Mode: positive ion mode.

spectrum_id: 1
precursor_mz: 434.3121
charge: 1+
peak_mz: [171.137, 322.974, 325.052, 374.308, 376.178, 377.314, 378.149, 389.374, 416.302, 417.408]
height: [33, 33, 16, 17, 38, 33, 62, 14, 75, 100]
No confident match or formula. tR 13.5 min.

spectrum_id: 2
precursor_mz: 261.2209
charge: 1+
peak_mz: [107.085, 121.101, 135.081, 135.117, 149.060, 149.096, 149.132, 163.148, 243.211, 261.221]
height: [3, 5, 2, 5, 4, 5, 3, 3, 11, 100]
Composition C18H29O+; not identified further. Class: Fatty Acyls. Estimated probability 1.00. tR 13.5 min.
Assigned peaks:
  261.221 precursor
  243.211 C18H27+ (loss of H2O)
  163.148 C12H19+ (loss of C6H10O)
  149.132 C11H17+
  149.096 C10H13O+
  135.117 C10H15+
  135.081 C9H11O+
  121.101 C9H13+
  107.085 C8H11+

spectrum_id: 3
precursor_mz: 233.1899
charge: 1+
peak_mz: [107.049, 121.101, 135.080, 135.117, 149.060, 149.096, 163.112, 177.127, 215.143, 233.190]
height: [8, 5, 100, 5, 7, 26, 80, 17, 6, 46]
Composition C16H25O+; not identified further. Estimated probability 1.00. tR 14.3 min.
Assigned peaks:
  233.190 precursor
  177.127 C12H17O+ (loss of C4H8)
  163.112 C11H15O+ (loss of C5H10)
  149.096 C10H13O+ (loss of C6H12)
  135.117 C10H15+ (loss of C6H10O)
  135.080 C9H11O+ (loss of C7H14)
  121.101 C9H13+
  107.049 C7H7O+

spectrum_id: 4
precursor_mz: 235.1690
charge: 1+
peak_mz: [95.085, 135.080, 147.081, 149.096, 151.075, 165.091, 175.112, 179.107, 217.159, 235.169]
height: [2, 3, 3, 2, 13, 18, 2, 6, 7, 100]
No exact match. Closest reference: Cashmeran, CC1C(C)(C)C2=C(C(=O)CCC2)C1(C)C ([M+H]+ 207.1743), shifted by +27.9949 (+CO). (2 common, 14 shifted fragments) Likely C15H22O2, observed as [M+H]+. The scaffold is a hypothesis. tR 15.1 min.
Assigned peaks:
  235.169 precursor
  217.159 C15H21O+ (loss of H2O)
  179.107 C11H15O2+ (loss of C4H8)
  175.112 C12H15O+ (loss of C3H8O)
  165.091 C10H13O2+ (loss of C5H10)
  151.075 C9H11O2+ (loss of C6H12)
  149.096 C10H13O+ (loss of C5H10O)
  147.081 C10H11O+ (loss of C5H12O)
  135.080 C9H11O+
  95.085 C7H11+

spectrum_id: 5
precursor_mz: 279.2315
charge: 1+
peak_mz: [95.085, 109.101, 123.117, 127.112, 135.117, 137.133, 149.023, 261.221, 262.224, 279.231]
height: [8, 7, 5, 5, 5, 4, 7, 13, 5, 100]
Composition C18H31O2+; not identified further. Class: Fatty Acyls. Estimated probability 1.00. tR 15.2 min.
Assigned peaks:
  279.231 precursor
  261.221 C18H29O+ (loss of H2O)
  137.133 C10H17+
  135.117 C10H15+
  127.112 C8H15O+
  123.117 C9H15+
  109.101 C8H13+
  95.085 C7H11+

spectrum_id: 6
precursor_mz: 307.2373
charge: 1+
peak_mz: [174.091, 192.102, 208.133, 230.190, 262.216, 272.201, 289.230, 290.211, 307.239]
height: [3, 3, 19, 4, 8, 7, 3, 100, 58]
Composition C18H31N2O2+; not identified further. Estimated probability 0.97. tR 15.5 min.
Assigned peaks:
  307.239 precursor
  290.211 C18H28NO2+ (loss of NH3)
  272.201 C18H26NO+ (loss of H2O + NH3)
  262.216 C17H28NO+ (loss of CH3NO)
  208.133 C12H18NO2+ (loss of C6H13N)

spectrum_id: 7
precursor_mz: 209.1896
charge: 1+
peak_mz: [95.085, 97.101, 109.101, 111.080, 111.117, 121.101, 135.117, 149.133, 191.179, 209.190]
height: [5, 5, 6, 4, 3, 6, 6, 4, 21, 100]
C14H25O+; most likely C14H24O as [M+H]+. No structure assigned. Estimated probability 0.80. tR 16.6 min.
Assigned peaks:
  209.190 precursor
  191.179 C14H23+ (loss of H2O)
  149.133 C11H17+ (loss of C3H8O)
  135.117 C10H15+ (loss of C4H10O)
  121.101 C9H13+ (loss of C5H12O)
  111.117 C8H15+ (loss of C6H10O)
  111.080 C7H11O+ (loss of C7H14)
  109.101 C8H13+
  97.101 C7H13+
  95.085 C7H11+

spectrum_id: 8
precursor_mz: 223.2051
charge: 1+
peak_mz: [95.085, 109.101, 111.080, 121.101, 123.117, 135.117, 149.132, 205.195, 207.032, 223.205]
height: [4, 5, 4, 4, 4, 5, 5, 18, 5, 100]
C15H27O+; most likely C15H26O as [M+H]+. No structure assigned. Estimated probability 0.81. tR 17.2 min.
Assigned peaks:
  223.205 precursor
  205.195 C15H25+ (loss of H2O)
  149.132 C11H17+ (loss of C4H10O)
  135.117 C10H15+ (loss of C5H12O)
  123.117 C9H15+
  121.101 C9H13+
  111.080 C7H11O+
  109.101 C8H13+
  95.085 C7H11+

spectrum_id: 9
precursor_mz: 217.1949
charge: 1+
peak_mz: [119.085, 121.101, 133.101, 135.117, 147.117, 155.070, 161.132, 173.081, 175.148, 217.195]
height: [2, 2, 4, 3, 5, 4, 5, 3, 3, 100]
Composition C16H25+; not identified further. Estimated probability 1.00. tR 17.5 min.
Assigned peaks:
  217.195 precursor
  175.148 C13H19+ (loss of C3H6)
  161.132 C12H17+ (loss of C4H8)
  147.117 C11H15+ (loss of C5H10)
  135.117 C10H15+ (loss of C6H10)
  133.101 C10H13+ (loss of C6H12)
  121.101 C9H13+ (loss of C7H12)
  119.085 C9H11+ (loss of C7H14)

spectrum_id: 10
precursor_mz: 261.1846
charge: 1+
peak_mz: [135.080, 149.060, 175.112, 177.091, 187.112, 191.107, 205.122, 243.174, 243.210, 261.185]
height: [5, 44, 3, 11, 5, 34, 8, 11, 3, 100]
C17H25O2+; most likely C17H24O2 as [M+H]+. No structure assigned. Estimated probability 0.84. tR 17.7 min.
Assigned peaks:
  261.185 precursor
  243.174 C17H23O+ (loss of H2O)
  205.122 C13H17O2+ (loss of C4H8)
  191.107 C12H15O2+ (loss of C5H10)
  187.112 C13H15O+ (loss of C4H10O)
  177.091 C11H13O2+ (loss of C6H12)
  175.112 C12H15O+ (loss of C5H10O)
  149.060 C9H9O2+
  135.080 C9H11O+

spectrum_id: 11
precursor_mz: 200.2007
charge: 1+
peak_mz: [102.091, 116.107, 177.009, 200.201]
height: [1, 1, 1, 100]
C12H26NO+; most likely C12H25NO as [M+H]+. No structure assigned. Estimated probability 0.92. tR 18.0 min.
Assigned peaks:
  200.201 precursor
  116.107 C6H14NO+ (loss of C6H12)
  102.091 C5H12NO+ (loss of C7H14)
Structure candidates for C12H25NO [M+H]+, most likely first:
  Dodecanamide, CCCCCCCCCCCC(N)=O (40%)
  N,N-Dimethyldecanamide, CCCCCCCCCC(=O)N(C)C (9%)
  none of these (51%)

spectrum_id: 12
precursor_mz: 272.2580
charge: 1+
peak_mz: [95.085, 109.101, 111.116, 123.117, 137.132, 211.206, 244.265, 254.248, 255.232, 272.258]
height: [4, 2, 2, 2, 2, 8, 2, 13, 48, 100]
Tentative: Myristoyl Ethanolamide (C16H33NO2, [M+H]+), CCCCCCCCCCCCCC(=O)NCCO, or a close isomer. Lipid shorthand: NAE 14:0. Branching and double-bond position are not determined by this spectrum. Belongs to Organic nitrogen compounds > Organonitrogen compounds. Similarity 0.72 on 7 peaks. tR 18.1 min.
Assigned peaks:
  272.258 precursor
  255.232 C16H31O2+ (loss of NH3)
  254.248 C16H32NO+ (loss of H2O)
  211.206 C14H27O+ (loss of C2H7NO)
  123.117 C9H15+
  111.116 C8H15+
  109.101 C8H13+
  95.085 C7H11+

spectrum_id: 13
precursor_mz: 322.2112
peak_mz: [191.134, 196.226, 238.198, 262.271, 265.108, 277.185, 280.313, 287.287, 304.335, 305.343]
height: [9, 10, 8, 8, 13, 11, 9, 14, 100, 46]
Not annotated. tR 18.8 min.

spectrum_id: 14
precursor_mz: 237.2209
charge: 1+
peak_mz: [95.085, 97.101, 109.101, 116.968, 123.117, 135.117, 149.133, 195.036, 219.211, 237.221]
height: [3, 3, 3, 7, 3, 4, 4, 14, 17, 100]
Composition C16H29O+; not identified further. Estimated probability 0.99. tR 19.5 min.
Assigned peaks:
  237.221 precursor
  219.211 C16H27+ (loss of H2O)
  149.133 C11H17+ (loss of C5H12O)
  135.117 C10H15+
  123.117 C9H15+
  109.101 C8H13+
  97.101 C7H13+
  95.085 C7H11+

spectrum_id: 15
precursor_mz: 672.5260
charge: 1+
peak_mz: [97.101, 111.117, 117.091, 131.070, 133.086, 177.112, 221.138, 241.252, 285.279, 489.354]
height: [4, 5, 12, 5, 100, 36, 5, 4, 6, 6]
C34H74NO11+; most likely C34H70O11 as [M+NH4]+. No structure assigned. Class: Organooxygen compounds. Estimated probability 0.93. tR 22.0 min.
Assigned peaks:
  285.279 C18H37O2+
  221.138 C10H21O5+
  177.112 C8H17O4+
  133.086 C6H13O3+
  131.070 C6H11O3+
  117.091 C6H13O2+
  111.117 C8H15+
  97.101 C7H13+
Structure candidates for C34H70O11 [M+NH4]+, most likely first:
  CCCCCCCCCCCCCCOCCOCCOCCOCCOCCOCCOCCOCCOCCOCCO (49%)
  none of these (51%)

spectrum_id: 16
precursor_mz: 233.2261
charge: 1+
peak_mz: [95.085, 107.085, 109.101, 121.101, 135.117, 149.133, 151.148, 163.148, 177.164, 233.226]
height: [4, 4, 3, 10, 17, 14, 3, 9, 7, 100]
Composition C17H29+; not identified further. Estimated probability 1.00. tR 22.1 min.
Assigned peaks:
  233.226 precursor
  177.164 C13H21+ (loss of C4H8)
  163.148 C12H19+ (loss of C5H10)
  151.148 C11H19+ (loss of C6H10)
  149.133 C11H17+ (loss of C6H12)
  135.117 C10H15+ (loss of C7H14)
  121.101 C9H13+
  109.101 C8H13+
  107.085 C8H11+
  95.085 C7H11+

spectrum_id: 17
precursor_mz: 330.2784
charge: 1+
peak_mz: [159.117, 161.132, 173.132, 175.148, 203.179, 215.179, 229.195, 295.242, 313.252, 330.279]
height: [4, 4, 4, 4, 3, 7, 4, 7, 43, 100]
Composition C22H36NO+; not identified further. Estimated probability 0.99. tR 22.4 min.
Assigned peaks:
  330.279 precursor
  313.252 C22H33O+ (loss of NH3)
  295.242 C22H31+ (loss of H2O + NH3)
  229.195 C17H25+
  215.179 C16H23+
  203.179 C15H23+
  175.148 C13H19+
  173.132 C13H17+
  161.132 C12H17+
  159.117 C12H15+

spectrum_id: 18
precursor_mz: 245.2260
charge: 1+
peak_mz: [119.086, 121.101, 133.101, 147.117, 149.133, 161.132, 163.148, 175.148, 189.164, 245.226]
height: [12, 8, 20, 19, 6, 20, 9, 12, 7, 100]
Composition C18H29+; not identified further. May be an in-source fragment. Estimated probability 1.00. tR 23.5 min.
Assigned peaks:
  245.226 precursor
  189.164 C14H21+ (loss of C4H8)
  175.148 C13H19+ (loss of C5H10)
  163.148 C12H19+ (loss of C6H10)
  161.132 C12H17+ (loss of C6H12)
  149.133 C11H17+ (loss of C7H12)
  147.117 C11H15+ (loss of C7H14)
  133.101 C10H13+
  121.101 C9H13+
  119.086 C9H11+

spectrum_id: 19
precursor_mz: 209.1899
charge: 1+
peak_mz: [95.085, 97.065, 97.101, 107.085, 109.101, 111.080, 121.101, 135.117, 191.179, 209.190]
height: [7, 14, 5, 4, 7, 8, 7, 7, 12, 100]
C14H25O+; most likely C14H24O as [M+H]+. No structure assigned. Estimated probability 0.80. tR 24.6 min.
Assigned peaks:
  209.190 precursor
  191.179 C14H23+ (loss of H2O)
  135.117 C10H15+ (loss of C4H10O)
  121.101 C9H13+ (loss of C5H12O)
  111.080 C7H11O+ (loss of C7H14)
  109.101 C8H13+
  107.085 C8H11+
  97.101 C7H13+
  97.065 C6H9O+
  95.085 C7H11+

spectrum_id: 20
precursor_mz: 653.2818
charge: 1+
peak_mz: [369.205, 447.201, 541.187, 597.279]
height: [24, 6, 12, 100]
Ion C36H40F3N2O6+; neutral C36H39F3N2O6, RDBE 17; structure open. tR 28.3 min.
Assigned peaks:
  597.279 C35H40F3O5+ (loss of CN2O)
  541.187 C33H26F3NO3+•

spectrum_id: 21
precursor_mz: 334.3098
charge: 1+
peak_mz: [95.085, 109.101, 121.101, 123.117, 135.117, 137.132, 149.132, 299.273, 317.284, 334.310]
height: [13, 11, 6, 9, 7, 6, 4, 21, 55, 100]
Composition C22H40NO+; not identified further. Estimated probability 1.00. tR 28.6 min.
Assigned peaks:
  334.310 precursor
  317.284 C22H37O+ (loss of NH3)
  299.273 C22H35+ (loss of H2O + NH3)
  149.132 C11H17+
  137.132 C10H17+
  135.117 C10H15+
  123.117 C9H15+
  121.101 C9H13+
  109.101 C8H13+
  95.085 C7H11+

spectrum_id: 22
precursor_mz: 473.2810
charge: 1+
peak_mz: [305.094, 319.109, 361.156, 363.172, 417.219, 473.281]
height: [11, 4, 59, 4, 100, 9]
C28H42O4P+; most likely C28H41O4P as [M+H]+. No structure assigned. Class: Organic phosphoric acids and derivatives. Estimated probability 0.92. tR 28.7 min.
Assigned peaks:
  473.281 precursor
  417.219 C24H34O4P+ (loss of C4H8)
  363.172 C20H28O4P+
  361.156 C20H26O4P+
  305.094 C16H18O4P+
Structure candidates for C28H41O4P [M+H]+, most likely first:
  CC(C)(C)c1cc2c(c(C(C)(C)C)c1)OP(=O)(O)Oc1c-2cc(C(C)(C)C)cc1C(C)(C)C (49%)
  CCCc1cc2c(c(C(C)(C)C)c1)OP(=O)(O)Oc1c(cc(CCC)cc1C(C)(C)C)CC2 (3%)
  none of these (48%)

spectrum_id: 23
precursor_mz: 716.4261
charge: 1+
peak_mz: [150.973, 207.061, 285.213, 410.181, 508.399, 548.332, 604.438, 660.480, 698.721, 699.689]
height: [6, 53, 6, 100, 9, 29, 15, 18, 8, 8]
No annotation. tR 29.0 min.

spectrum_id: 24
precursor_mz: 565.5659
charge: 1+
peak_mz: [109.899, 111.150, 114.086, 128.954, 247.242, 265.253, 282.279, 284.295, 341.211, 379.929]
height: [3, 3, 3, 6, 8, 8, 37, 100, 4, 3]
Composition C36H73N2O2+; not identified further. Estimated probability 0.97. tR 29.1 min.
Assigned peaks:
  284.295 C18H38NO+
  282.279 C18H36NO+
  265.253 C18H33O+
  247.242 C18H31+

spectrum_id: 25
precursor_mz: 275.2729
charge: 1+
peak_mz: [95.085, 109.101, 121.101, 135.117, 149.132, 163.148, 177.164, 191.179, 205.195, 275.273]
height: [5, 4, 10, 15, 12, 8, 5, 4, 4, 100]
Composition C20H35+; not identified further. Class: Unsaturated hydrocarbons. Estimated probability 1.00. tR 30.1 min.
Assigned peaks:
  275.273 precursor
  205.195 C15H25+ (loss of C5H10)
  191.179 C14H23+ (loss of C6H12)
  177.164 C13H21+ (loss of C7H14)
  163.148 C12H19+
  149.132 C11H17+
  135.117 C10H15+
  121.101 C9H13+
  109.101 C8H13+
  95.085 C7H11+

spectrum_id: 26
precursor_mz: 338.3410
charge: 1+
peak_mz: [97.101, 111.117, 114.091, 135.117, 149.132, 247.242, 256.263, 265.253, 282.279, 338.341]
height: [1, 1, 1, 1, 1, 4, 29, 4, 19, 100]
C22H44NO+; most likely C22H43NO as [M+H]+. No structure assigned. Estimated probability 0.98. tR 33.7 min.
Assigned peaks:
  338.341 precursor
  282.279 C18H36NO+ (loss of C4H8)
  265.253 C18H33O+ (loss of C4H11N)
  256.263 C16H34NO+ (loss of C6H10)
  149.132 C11H17+
  97.101 C7H13+

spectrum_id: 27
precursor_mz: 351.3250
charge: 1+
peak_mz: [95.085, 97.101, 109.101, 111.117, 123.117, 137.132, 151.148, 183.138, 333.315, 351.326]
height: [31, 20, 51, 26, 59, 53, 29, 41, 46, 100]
Composition C23H43O2+; not identified further. Estimated probability 0.98. tR 34.7 min.
Assigned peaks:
  351.326 precursor
  333.315 C23H41O+ (loss of H2O)
  183.138 C11H19O2+
  151.148 C11H19+
  137.132 C10H17+
  123.117 C9H15+
  111.117 C8H15+
  109.101 C8H13+
  97.101 C7H13+
  95.085 C7H11+

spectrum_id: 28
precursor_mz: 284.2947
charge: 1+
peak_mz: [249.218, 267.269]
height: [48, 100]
Composition C18H38NO+; not identified further. Estimated probability 0.94. tR 36.3 min.
Assigned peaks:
  267.269 C18H35O+ (loss of NH3)

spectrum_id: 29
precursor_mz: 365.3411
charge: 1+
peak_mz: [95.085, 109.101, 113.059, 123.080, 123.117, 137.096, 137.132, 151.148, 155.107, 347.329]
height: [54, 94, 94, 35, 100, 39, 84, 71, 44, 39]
Composition C24H45O2+; not identified further. Estimated probability 0.96. tR 36.8 min.
Assigned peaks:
  347.329 C24H43O+ (loss of H2O)
  155.107 C9H15O2+
  151.148 C11H19+
  137.132 C10H17+
  137.096 C9H13O+
  123.117 C9H15+
  123.080 C8H11O+
  113.059 C6H9O2+
  109.101 C8H13+
  95.085 C7H11+

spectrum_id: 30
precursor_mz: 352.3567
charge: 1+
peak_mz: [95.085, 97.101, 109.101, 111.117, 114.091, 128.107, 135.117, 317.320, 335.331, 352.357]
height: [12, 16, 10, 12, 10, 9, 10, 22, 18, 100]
C23H46NO+; most likely C23H45NO as [M+H]+. No structure assigned. Class: Fatty Acyls. Estimated probability 0.97. tR 38.6 min.
Assigned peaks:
  352.357 precursor
  335.331 C23H43O+ (loss of NH3)
  317.320 C23H41+ (loss of H2O + NH3)
  135.117 C10H15+
  128.107 C7H14NO+
  114.091 C6H12NO+
  111.117 C8H15+
  109.101 C8H13+
  97.101 C7H13+
  95.085 C7H11+

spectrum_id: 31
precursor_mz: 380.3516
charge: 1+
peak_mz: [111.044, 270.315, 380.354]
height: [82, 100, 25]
Composition C24H46NO2+; not identified further. Estimated probability 0.98. tR 39.5 min.
Assigned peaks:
  380.354 precursor
  270.315 C18H40N+
  111.044 C6H7O2+

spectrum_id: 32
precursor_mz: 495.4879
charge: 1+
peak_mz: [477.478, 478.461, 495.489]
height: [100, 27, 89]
C31H63N2O2+; most likely C31H62N2O2 as [M+H]+. No structure assigned. Estimated probability 0.92. tR 44.4 min.
Assigned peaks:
  495.489 precursor
  478.461 C31H60NO2+ (loss of NH3)
  477.478 C31H61N2O+ (loss of H2O)

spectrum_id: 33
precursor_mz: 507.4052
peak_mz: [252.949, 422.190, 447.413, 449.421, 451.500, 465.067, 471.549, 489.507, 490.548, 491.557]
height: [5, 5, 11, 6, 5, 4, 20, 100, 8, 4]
Not annotated. tR 45.2 min.

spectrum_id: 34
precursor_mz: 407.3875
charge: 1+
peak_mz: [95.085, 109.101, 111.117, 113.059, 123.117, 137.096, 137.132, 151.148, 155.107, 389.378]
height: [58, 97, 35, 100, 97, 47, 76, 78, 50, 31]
Composition C27H51O2+; not identified further. Estimated probability 0.94. tR 47.3 min.
Assigned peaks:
  389.378 C27H49O+ (loss of H2O)
  155.107 C9H15O2+
  151.148 C11H19+
  137.132 C10H17+
  137.096 C9H13O+
  123.117 C9H15+
  113.059 C6H9O2+
  111.117 C8H15+
  109.101 C8H13+
  95.085 C7H11+

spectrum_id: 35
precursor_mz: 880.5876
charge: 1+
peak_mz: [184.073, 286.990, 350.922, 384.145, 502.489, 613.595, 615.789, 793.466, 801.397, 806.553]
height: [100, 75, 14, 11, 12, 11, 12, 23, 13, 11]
PC 44:11, C52H82NO8P, [M+H]+; phosphatidylcholine by its class-specific fragments. tR 48.7 min.
Assigned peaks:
  184.073 C5H15NO4P+

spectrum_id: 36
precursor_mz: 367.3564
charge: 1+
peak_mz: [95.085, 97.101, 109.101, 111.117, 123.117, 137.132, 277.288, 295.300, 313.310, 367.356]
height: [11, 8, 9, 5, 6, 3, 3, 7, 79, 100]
Composition C24H47O2+; not identified further. Class: Fatty Acyls. Estimated probability 0.92. tR 49.0 min.
Assigned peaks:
  367.356 precursor
  313.310 C20H41O2+ (loss of C4H6)
  295.300 C20H39O+ (loss of C4H8O)
  137.132 C10H17+
  123.117 C9H15+
  111.117 C8H15+
  109.101 C8H13+
  97.101 C7H13+
  95.085 C7H11+

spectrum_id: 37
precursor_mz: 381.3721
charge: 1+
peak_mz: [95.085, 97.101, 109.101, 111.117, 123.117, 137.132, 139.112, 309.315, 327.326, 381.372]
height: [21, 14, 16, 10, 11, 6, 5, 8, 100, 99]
Composition C25H49O2+; not identified further. Class: Fatty Acyls. Estimated probability 0.93. tR 52.0 min.
Assigned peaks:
  381.372 precursor
  327.326 C21H43O2+ (loss of C4H6)
  309.315 C21H41O+ (loss of C4H8O)
  139.112 C9H15O+
  137.132 C10H17+
  123.117 C9H15+
  111.117 C8H15+
  109.101 C8H13+
  97.101 C7H13+
  95.085 C7H11+

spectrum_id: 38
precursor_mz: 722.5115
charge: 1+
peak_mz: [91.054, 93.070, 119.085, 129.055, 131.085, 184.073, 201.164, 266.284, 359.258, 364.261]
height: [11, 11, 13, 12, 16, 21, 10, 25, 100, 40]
Composition C41H73NO7P+; not identified further. Class: Glycerophospholipids. Estimated probability 1.00. tR 53.2 min.
Assigned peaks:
  364.261 C18H39NO4P+
  359.258 C23H35O3+
  266.284 C18H36N+
  201.164 C15H21+
  184.073 C5H15NO4P+
  131.085 C10H11+
  129.055 C6H9O3+
  119.085 C9H11+
  93.070 C7H9+
  91.054 C7H7+

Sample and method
Species: Homo sapiens
Mass spectrometer: LTQ Orbitrap Velos
Study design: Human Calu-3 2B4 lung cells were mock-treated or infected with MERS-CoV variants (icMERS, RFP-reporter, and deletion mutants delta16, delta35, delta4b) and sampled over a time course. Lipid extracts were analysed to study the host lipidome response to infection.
Run details: method: lipidomics, positive mode; treatment: MERS-CoV delta4b mutant infection; time: 18 hours; material: Calu-3 2B4 cells
Data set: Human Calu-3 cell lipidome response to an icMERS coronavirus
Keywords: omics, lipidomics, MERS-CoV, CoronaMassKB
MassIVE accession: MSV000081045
